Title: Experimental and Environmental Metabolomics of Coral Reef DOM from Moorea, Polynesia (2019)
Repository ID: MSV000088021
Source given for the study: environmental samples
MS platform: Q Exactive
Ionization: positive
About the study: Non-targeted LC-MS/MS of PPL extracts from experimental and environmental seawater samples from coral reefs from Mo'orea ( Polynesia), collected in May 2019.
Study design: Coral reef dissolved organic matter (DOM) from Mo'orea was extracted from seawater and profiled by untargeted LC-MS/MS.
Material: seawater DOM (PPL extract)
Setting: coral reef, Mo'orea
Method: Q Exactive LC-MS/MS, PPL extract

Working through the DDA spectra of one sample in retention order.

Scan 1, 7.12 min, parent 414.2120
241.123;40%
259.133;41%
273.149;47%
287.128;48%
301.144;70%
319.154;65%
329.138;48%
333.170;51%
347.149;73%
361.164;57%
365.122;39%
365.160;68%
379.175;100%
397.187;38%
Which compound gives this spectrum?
Likely formula C20H28O8 ([M+NH4]+, ion C20H32NO8+). Confidence 0.99.
Peak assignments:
273.149 C17H21O3+
287.128 C17H19O4+
301.144 C18H21O4+
319.154 C18H23O5+ (loss of C2H9NO3)
329.138 C19H21O5+ (loss of CH11NO3)
333.170 C19H25O5+ (loss of CH7NO3)
347.149 C19H23O6+ (loss of CH9NO2)
361.164 C20H25O6+ (loss of 2 H2O + NH3)
365.160 C19H25O7+ (loss of CH7NO)
379.175 C20H27O7+ (loss of H2O + NH3)
397.187 C20H29O8+ (loss of NH3)

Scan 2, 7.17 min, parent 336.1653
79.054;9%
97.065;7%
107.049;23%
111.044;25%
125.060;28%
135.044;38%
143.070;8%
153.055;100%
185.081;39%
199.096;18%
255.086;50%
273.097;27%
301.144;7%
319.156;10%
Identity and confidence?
Likely formula C14H22O8 ([M+NH4]+, ion C14H26NO8+). Confidence 0.99.
Peak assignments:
79.054 C6H7+
97.065 C6H9O+
107.049 C7H7O+
111.044 C6H7O2+
125.060 C7H9O2+
135.044 C8H7O2+
143.070 C7H11O3+
153.055 C8H9O3+
185.081 C9H13O4+
199.096 C10H15O4+
255.086 C12H15O6+ (loss of C2H11NO2)
273.097 C12H17O7+ (loss of C2H9NO)

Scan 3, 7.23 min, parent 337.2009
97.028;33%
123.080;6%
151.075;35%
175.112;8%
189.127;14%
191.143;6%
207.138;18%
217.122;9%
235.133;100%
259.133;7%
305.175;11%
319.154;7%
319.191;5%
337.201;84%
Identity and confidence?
Ion formula C19H29O5+; adduct and structure open. Confidence 1.00.
Peak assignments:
97.028 C5H5O2+
123.080 C8H11O+
151.075 C9H11O2+
175.112 C12H15O+
189.127 C13H17O+
191.143 C13H19O+
207.138 C13H19O2+
217.122 C14H17O2+
235.133 C14H19O3+
259.133 C16H19O3+ (loss of C3H10O2)
305.175 C18H25O4+ (loss of CH4O)
319.191 C19H27O4+ (loss of H2O)
337.201 precursor

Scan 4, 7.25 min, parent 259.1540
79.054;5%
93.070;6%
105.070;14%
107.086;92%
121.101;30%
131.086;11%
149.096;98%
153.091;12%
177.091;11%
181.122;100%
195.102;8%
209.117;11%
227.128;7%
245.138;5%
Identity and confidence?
Likely formula C13H22O5 ([M+H]+, ion C13H23O5+). Confidence 0.98.
Peak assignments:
79.054 C6H7+
93.070 C7H9+
105.070 C8H9+
107.086 C8H11+
121.101 C9H13+
131.086 C10H11+
149.096 C10H13O+
153.091 C9H13O2+
177.091 C11H13O2+ (loss of C2H10O3)
181.122 C11H17O2+ (loss of C2H6O3)
195.102 C11H15O3+ (loss of C2H8O2)
209.117 C12H17O3+ (loss of CH6O2)
227.128 C12H19O4+ (loss of CH4O)
245.138 C12H21O5+ (loss of CH2)

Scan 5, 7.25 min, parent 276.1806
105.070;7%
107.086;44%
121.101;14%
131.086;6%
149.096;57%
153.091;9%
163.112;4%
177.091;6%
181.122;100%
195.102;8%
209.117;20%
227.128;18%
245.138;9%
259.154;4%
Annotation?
Ion formula C13H26NO5+; adduct and structure open. Confidence 1.00.
Peak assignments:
105.070 C8H9+
107.086 C8H11+
121.101 C9H13+
131.086 C10H11+
149.096 C10H13O+
177.091 C11H13O2+ (loss of C2H13NO3)
181.122 C11H17O2+ (loss of C2H9NO3)
195.102 C11H15O3+ (loss of C2H11NO2)
209.117 C12H17O3+ (loss of CH9NO2)
227.128 C12H19O4+ (loss of CH7NO)
245.138 C12H21O5+ (loss of CH5N)
259.154 C13H23O5+ (loss of NH3)

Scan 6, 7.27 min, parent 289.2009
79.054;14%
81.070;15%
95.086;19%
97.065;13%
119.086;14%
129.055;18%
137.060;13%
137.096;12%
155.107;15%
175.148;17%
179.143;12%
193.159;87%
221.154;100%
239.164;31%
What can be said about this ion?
Likely formula C15H28O5 ([M+H]+, ion C15H29O5+). Confidence 1.00.
Peak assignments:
79.054 C6H7+
81.070 C6H9+
95.086 C7H11+
97.065 C6H9O+
119.086 C9H11+
129.055 C6H9O3+
137.060 C8H9O2+
137.096 C9H13O+
155.107 C9H15O2+
175.148 C13H19+
179.143 C12H19O+
193.159 C13H21O+ (loss of C2H8O4)
221.154 C14H21O2+ (loss of CH8O3)
239.164 C14H23O3+ (loss of CH6O2)

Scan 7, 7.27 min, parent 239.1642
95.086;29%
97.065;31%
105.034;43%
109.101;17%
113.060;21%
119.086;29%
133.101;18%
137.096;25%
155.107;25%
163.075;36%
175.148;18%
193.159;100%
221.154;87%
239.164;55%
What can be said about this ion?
Ion formula C14H23O3+; adduct and structure open. Confidence 1.00. Co-elutes with 6, which gives this ion as a fragment: possibly formed in the source.
Peak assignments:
95.086 C7H11+
97.065 C6H9O+
105.034 C7H5O+
109.101 C8H13+
113.060 C6H9O2+
119.086 C9H11+
133.101 C10H13+
137.096 C9H13O+
155.107 C9H15O2+ (loss of C5H8O)
175.148 C13H19+ (loss of CH2O2 + H2O)
193.159 C13H21O+ (loss of CH2O2)
221.154 C14H21O2+ (loss of H2O)
239.164 precursor

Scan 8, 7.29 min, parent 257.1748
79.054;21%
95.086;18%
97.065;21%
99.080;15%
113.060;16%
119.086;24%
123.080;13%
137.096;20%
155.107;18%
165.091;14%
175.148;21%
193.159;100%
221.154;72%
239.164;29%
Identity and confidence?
Ion formula C14H25O4+; adduct and structure open. Confidence 1.00.
Peak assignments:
79.054 C6H7+
95.086 C7H11+
97.065 C6H9O+
99.080 C6H11O+
113.060 C6H9O2+
119.086 C9H11+
123.080 C8H11O+
137.096 C9H13O+
155.107 C9H15O2+
175.148 C13H19+ (loss of CH6O4)
193.159 C13H21O+ (loss of CH2O2 + H2O)
221.154 C14H21O2+ (loss of 2 H2O)
239.164 C14H23O3+ (loss of H2O)

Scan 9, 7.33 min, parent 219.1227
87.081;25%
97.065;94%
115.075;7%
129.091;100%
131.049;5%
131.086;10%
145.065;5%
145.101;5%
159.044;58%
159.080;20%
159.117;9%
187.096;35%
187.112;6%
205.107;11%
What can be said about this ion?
Likely formula C10H18O5 ([M+H]+, ion C10H19O5+). Confidence 0.97.
Peak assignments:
87.081 C5H11O+
97.065 C6H9O+
115.075 C6H11O2+
129.091 C7H13O2+ (loss of C3H6O3)
131.049 C9H7O+ (loss of CH12O4)
187.096 C9H15O4+ (loss of CH4O)
205.107 C9H17O5+ (loss of CH2)

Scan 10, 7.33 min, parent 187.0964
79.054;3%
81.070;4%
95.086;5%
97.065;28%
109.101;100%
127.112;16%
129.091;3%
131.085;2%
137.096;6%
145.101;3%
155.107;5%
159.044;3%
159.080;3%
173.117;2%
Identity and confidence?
Ion formula C9H15O4+; adduct and structure open. Confidence 0.96.
Peak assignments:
95.086 C7H11+ (loss of C2H4O4)
97.065 C6H9O+ (loss of C3H6O3)
109.101 C8H13+ (loss of CH2O4)

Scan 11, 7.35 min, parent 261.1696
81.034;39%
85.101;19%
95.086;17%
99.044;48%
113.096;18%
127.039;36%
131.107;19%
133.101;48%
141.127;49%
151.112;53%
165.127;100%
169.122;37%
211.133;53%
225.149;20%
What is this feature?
Likely formula C13H24O5 ([M+H]+, ion C13H25O5+). Confidence 0.98.
Peak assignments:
81.034 C5H5O+
85.101 C6H13+
95.086 C7H11+
99.044 C5H7O2+
113.096 C7H13O+
127.039 C6H7O3+
131.107 C7H15O2+
133.101 C10H13+
141.127 C9H17O+
151.112 C10H15O+
165.127 C11H17O+ (loss of C2H8O4)
169.122 C10H17O2+ (loss of C3H8O3)
211.133 C12H19O3+ (loss of CH6O2)
225.149 C13H21O3+ (loss of 2 H2O)

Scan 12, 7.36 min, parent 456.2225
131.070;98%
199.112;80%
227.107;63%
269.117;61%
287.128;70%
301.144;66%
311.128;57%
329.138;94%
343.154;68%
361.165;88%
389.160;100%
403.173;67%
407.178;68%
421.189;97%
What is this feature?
Likely formula C22H30O9 ([M+NH4]+, ion C22H34NO9+). Confidence 0.96.
Peak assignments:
131.070 C6H11O3+
199.112 C14H15O+
227.107 C15H15O2+
311.128 C19H19O4+
329.138 C19H21O5+
343.154 C20H23O5+
361.165 C20H25O6+ (loss of C2H9NO3)
389.160 C21H25O7+ (loss of CH9NO2)

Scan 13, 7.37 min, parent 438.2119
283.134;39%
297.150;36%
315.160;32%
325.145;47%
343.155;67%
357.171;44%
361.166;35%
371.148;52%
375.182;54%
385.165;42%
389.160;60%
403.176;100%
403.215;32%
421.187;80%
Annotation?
Likely formula C22H28O8 ([M+NH4]+, ion C22H32NO8+). Likely class: Prenol lipids. Confidence 0.98.
Peak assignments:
297.150 C19H21O3+
315.160 C19H23O4+
325.145 C20H21O4+
343.155 C20H23O5+ (loss of C2H9NO3)
357.171 C21H25O5+ (loss of CH7NO3)
361.166 C20H25O6+ (loss of C2H7NO2)
371.148 C21H23O6+ (loss of CH9NO2)
385.165 C22H25O6+ (loss of 2 H2O + NH3)
389.160 C21H25O7+ (loss of CH7NO)
403.176 C22H27O7+ (loss of H2O + NH3)
421.187 C22H29O8+ (loss of NH3)

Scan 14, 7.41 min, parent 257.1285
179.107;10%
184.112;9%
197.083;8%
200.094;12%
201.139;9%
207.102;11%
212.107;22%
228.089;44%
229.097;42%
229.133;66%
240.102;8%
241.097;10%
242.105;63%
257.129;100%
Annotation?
Ion formula C15H17N2O2+; adduct and structure open. Confidence 1.00.
Peak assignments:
179.107 C11H15O2+ (loss of C4H2N2)
184.112 C13H14N+ (loss of C2H3NO2)
197.083 C13H11NO+•
200.094 C12H12N2O+•
201.139 C13H17N2+ (loss of C2O2)
212.107 C14H14NO+ (loss of CH3NO)
228.089 C13H12N2O2+•
229.097 C13H13N2O2+ (loss of C2H4)
229.133 C14H17N2O+ (loss of CO)
240.102 C15H14NO2+ (loss of NH3)
241.097 C14H13N2O2+ (loss of CH4)
242.105 C14H14N2O2+•
257.129 precursor

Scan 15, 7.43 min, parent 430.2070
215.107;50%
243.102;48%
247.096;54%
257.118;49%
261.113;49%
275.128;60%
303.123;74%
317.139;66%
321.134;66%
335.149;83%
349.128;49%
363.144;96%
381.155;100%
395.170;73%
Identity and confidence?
Likely formula C20H28O9 ([M+NH4]+, ion C20H32NO9+). Confidence 0.97.
Peak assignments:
215.107 C14H15O2+
303.123 C17H19O5+
317.139 C18H21O5+
321.134 C17H21O6+
335.149 C18H23O6+ (loss of C2H9NO3)
349.128 C18H21O7+ (loss of C2H11NO2)
363.144 C19H23O7+ (loss of CH9NO2)
381.155 C19H25O8+ (loss of CH7NO)
395.170 C20H27O8+ (loss of H2O + NH3)

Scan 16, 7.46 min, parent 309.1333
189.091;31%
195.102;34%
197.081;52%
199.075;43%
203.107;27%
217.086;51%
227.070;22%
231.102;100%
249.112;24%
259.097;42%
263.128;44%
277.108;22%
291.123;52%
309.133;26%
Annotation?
Likely formula C16H20O6 ([M+H]+, ion C16H21O6+). Confidence 0.97.
Peak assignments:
189.091 C12H13O2+
195.102 C11H15O3+
197.081 C10H13O4+
199.075 C13H11O2+
203.107 C13H15O2+
217.086 C13H13O3+ (loss of C3H8O3)
227.070 C14H11O3+ (loss of C2H10O3)
231.102 C14H15O3+ (loss of C2H6O3)
249.112 C14H17O4+ (loss of C2H4O2)
259.097 C15H15O4+ (loss of CH6O2)
263.128 C15H19O4+ (loss of CH2O2)
277.108 C15H17O5+ (loss of CH4O)
291.123 C16H19O5+ (loss of H2O)
309.133 precursor
Chance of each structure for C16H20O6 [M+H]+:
COC1=C(OC)C(=O)C(CCC2(C)CCC(=O)O2)=C(C)C1=O 30%
COC1=C(OC)C(=O)C(CC=C(C)CCC(=O)O)=C(C)C1=O 17%
COCC12C(=O)C(OC)=CC(=O)C1CC=C(C)C2CC(=O)O 9%
C=CCC1=C(C(C)(C)CC(=O)O)C(=O)C(OC)=C(OC)C1=O 4%
none of these 40%

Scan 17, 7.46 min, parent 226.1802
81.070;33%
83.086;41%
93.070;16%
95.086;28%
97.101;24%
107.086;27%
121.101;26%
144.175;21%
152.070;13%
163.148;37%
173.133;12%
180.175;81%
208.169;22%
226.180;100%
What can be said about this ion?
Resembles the [M+H-H2O]+ spectrum of Brassylic acid (O=C(O)CCCCCCCCCCCC(=O)O, m/z 227.1642); the precursor differs by +HN -O. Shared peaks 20, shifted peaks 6. Ion formula C13H24NO2+. The link is tentative.
Peak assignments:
81.070 C6H9+
83.086 C6H11+
93.070 C7H9+
95.086 C7H11+
97.101 C7H13+
107.086 C8H11+
121.101 C9H13+
163.148 C12H19+ (loss of CH5NO2)
173.133 C13H17+ (loss of 2 H2O + NH3)
180.175 C12H22N+ (loss of CH2O2)
208.169 C13H22NO+ (loss of H2O)
226.180 precursor

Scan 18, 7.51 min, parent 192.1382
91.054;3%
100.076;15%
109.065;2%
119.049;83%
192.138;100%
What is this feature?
C12H17NO, seen as [M+H]+; assigned to DEET, CCN(CC)C(=O)c1cccc(C)c1. Confidence 0.94.
Peak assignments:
100.076 C5H10NO+ (piece *C(=O)N(CC)CC)
119.049 C8H7O+ (piece *C(=O)c1cccc(C)c1)
192.138 precursor
Chance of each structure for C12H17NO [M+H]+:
DEET, CCN(CC)C(=O)c1cccc(C)c1 94%
none of these 6%

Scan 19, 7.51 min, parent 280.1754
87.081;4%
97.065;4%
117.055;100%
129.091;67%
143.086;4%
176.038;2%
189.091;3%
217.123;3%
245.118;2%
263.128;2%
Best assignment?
Likely formula C12H22O6 ([M+NH4]+, ion C12H26NO6+). Confidence 0.98.
Peak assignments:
117.055 C5H9O3+
129.091 C7H13O2+
143.086 C11H11+

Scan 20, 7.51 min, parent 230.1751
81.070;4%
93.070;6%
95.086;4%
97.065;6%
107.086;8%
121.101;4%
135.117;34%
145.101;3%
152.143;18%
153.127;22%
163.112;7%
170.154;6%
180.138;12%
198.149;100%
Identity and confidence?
Likely formula C12H23NO3 ([M+H]+, ion C12H24NO3+). Confidence 1.00.
Peak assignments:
81.070 C6H9+
93.070 C7H9+
95.086 C7H11+
97.065 C6H9O+
107.086 C8H11+
135.117 C10H15+ (loss of C2H9NO3)
152.143 C10H18N+ (loss of C2H6O3)
153.127 C10H17O+ (loss of C2H7NO2)
163.112 C11H15O+ (loss of CH9NO2)
170.154 C10H20NO+ (loss of C2H4O2)
180.138 C11H18NO+ (loss of CH6O2)
198.149 C11H20NO2+ (loss of CH4O)

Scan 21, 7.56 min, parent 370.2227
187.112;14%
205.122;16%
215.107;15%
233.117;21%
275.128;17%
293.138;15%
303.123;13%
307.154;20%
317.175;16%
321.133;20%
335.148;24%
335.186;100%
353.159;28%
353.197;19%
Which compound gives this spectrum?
Likely formula C19H28O6 ([M+NH4]+, ion C19H32NO6+). Confidence 0.97.
Peak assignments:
187.112 C13H15O+
205.122 C13H17O2+
275.128 C16H19O4+ (loss of C3H13NO2)
293.138 C16H21O5+ (loss of C3H11NO)
307.154 C17H23O5+ (loss of C2H9NO)
317.175 C19H25O4+ (loss of 2 H2O + NH3)
335.186 C19H27O5+ (loss of H2O + NH3)
353.197 C19H29O6+ (loss of NH3)

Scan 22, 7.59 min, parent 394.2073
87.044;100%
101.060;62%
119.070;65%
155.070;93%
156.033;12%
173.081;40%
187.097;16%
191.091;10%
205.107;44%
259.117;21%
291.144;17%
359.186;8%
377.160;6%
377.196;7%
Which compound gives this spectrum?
Likely formula C17H28O9 ([M+NH4]+, ion C17H32NO9+). Confidence 1.00.
Peak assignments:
87.044 C4H7O2+
101.060 C5H9O2+
119.070 C5H11O3+
155.070 C8H11O3+
173.081 C8H13O4+
187.097 C9H15O4+
191.091 C8H15O5+
205.107 C9H17O5+
259.117 C12H19O6+
291.144 C13H23O7+

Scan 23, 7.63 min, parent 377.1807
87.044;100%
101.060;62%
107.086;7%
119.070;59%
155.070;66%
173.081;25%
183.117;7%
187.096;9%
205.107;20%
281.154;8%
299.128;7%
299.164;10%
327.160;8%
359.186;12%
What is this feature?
Likely formula C17H28O9 ([M+H]+, ion C17H29O9+). Likely class: Carboxylic acids and derivatives. Confidence 0.98.
Peak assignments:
87.044 C4H7O2+
101.060 C5H9O2+
107.086 C8H11+
119.070 C5H11O3+
155.070 C8H11O3+
173.081 C8H13O4+
183.117 C14H15+
187.096 C9H15O4+
205.107 C9H17O5+

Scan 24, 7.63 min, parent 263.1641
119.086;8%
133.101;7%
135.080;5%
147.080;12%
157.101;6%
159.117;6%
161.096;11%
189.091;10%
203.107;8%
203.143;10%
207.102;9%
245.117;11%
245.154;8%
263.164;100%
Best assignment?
Ion formula C16H23O3+; adduct and structure open. Confidence 1.00.
Peak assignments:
119.086 C9H11+
133.101 C10H13+
135.080 C9H11O+
147.080 C10H11O+
157.101 C12H13+
159.117 C12H15+
161.096 C11H13O+
189.091 C12H13O2+ (loss of C4H10O)
203.107 C13H15O2+ (loss of C3H8O)
203.143 C14H19O+ (loss of C2H4O2)
207.102 C12H15O3+ (loss of C4H8)
245.154 C16H21O2+ (loss of H2O)
263.164 precursor

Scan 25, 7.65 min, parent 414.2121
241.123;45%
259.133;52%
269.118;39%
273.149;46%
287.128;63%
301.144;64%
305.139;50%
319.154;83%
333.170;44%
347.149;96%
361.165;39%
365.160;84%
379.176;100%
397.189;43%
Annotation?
Likely formula C20H28O8 ([M+NH4]+, ion C20H32NO8+). Confidence 0.98.
Peak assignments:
269.118 C17H17O3+
273.149 C17H21O3+
287.128 C17H19O4+
301.144 C18H21O4+
305.139 C17H21O5+
319.154 C18H23O5+ (loss of C2H9NO3)
333.170 C19H25O5+ (loss of CH7NO3)
347.149 C19H23O6+ (loss of CH9NO2)
361.165 C20H25O6+ (loss of 2 H2O + NH3)
365.160 C19H25O7+ (loss of CH7NO)
379.176 C20H27O7+ (loss of H2O + NH3)

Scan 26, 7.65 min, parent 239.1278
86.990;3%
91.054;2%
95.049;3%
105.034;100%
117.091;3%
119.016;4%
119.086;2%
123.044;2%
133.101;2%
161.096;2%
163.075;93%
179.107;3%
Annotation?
Likely formula C13H18O4 ([M+H]+, ion C13H19O4+). Confidence 0.97.
Peak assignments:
105.034 C7H5O+
163.075 C10H11O2+ (loss of C3H8O2)

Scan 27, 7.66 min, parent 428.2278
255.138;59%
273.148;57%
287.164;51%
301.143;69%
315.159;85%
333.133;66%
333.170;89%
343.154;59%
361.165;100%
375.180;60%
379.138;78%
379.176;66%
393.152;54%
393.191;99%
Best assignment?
Likely formula C21H30O8 ([M+NH4]+, ion C21H34NO8+). Confidence 0.95.
Peak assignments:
287.164 C18H23O3+
301.143 C18H21O4+
315.159 C19H23O4+
333.133 C18H21O6+ (loss of C3H13NO2)
333.170 C19H25O5+ (loss of C2H9NO3)
343.154 C20H23O5+ (loss of CH11NO3)
361.165 C20H25O6+ (loss of CH9NO2)
375.180 C21H27O6+ (loss of 2 H2O + NH3)
379.176 C20H27O7+ (loss of CH7NO)
393.191 C21H29O7+ (loss of H2O + NH3)

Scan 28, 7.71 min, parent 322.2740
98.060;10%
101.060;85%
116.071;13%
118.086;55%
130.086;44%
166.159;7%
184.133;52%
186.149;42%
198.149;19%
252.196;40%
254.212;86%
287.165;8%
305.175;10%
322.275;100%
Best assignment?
Likely formula C20H35NO2 ([M+H]+, ion C20H36NO2+). Confidence 0.89.
Peak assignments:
98.060 C5H8NO+
101.060 C5H9O2+
116.071 C5H10NO2+
118.086 C5H12NO2+
130.086 C6H12NO2+
166.159 C11H20N+
184.133 C10H18NO2+
186.149 C10H20NO2+
198.149 C11H20NO2+
252.196 C15H26NO2+ (loss of C5H10)
254.212 C15H28NO2+ (loss of C5H8)
322.275 precursor

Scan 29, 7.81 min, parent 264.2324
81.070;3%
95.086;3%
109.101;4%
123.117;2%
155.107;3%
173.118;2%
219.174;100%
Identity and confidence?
Ion formula C17H30NO+; adduct and structure open. Likely class: Benzene and substituted derivatives. Confidence 0.99.
Peak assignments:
219.174 C15H23O+ (loss of C2H7N)

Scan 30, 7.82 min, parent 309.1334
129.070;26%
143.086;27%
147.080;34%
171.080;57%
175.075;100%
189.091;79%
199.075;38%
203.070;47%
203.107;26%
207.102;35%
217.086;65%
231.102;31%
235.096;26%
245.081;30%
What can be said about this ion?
Ion formula C16H21O6+; adduct and structure open. Confidence 1.00.
Peak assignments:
129.070 C10H9+
143.086 C11H11+
147.080 C10H11O+
171.080 C12H11O+
175.075 C11H11O2+
189.091 C12H13O2+
199.075 C13H11O2+
203.070 C12H11O3+
203.107 C13H15O2+
207.102 C12H15O3+
217.086 C13H13O3+ (loss of C3H8O3)
231.102 C14H15O3+ (loss of C2H6O3)
235.096 C13H15O4+ (loss of C3H6O2)
245.081 C14H13O4+ (loss of C2H8O2)
